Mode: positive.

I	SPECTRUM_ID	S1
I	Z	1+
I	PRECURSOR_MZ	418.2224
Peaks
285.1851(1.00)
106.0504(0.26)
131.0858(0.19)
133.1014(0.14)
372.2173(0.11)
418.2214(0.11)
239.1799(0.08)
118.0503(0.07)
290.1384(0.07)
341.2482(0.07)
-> Best ion formula, uncertain: C23H32NO6+. Elutes at 392 s.
Peak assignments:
  106.0504 C3H8NO3+
  118.0503 C4H8NO3+
  131.0858 C10H11+
  133.1014 C10H13+
  239.1799 C18H23+
  285.1851 C19H25O2+
  290.1384 C16H20NO4+
  372.2173 C22H30NO4+
  418.2214 C23H32NO6+ (precursor)

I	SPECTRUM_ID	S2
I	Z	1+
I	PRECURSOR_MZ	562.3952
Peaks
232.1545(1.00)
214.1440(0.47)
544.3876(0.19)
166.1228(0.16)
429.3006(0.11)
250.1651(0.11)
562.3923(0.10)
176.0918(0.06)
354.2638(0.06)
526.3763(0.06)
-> Ion C29H56NO9+, likely [M+H]+ of C29H55NO9; structure open. Elutes at 388 s.
Peak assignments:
  166.1228 C10H16NO+
  176.0918 C7H14NO4+
  214.1440 C11H20NO3+
  232.1545 C11H22NO4+
  250.1651 C11H24NO5+
  354.2638 C20H36NO4+
  429.3006 C27H41O4+
  526.3763 C29H52NO7+
  544.3876 C29H54NO8+
  562.3923 C29H56NO9+ (precursor)

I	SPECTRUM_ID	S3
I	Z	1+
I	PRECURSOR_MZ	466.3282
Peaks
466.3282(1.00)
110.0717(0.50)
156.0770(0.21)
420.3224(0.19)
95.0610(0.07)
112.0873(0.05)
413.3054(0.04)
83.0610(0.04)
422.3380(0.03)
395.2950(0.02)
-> Composition C25H44N3O5+; not identified further. Elutes at 394 s.
Peak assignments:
  83.0610 C4H7N2+
  95.0610 C5H7N2+
  110.0717 C5H8N3+
  112.0873 C5H10N3+
  156.0770 C6H10N3O2+
  420.3224 C24H42N3O3+
  422.3380 C24H44N3O3+
  466.3282 C25H44N3O5+ (precursor)

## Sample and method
Sample origin: Mus musculus
MS platform: Q Exactive
Study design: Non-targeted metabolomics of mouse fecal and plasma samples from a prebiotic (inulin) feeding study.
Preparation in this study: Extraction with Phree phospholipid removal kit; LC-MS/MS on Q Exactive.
Extract: Phree phospholipid removal kit
Treatment: inulin prebiotic
Material: feces
Dataset: Plasma and Fecal Samples
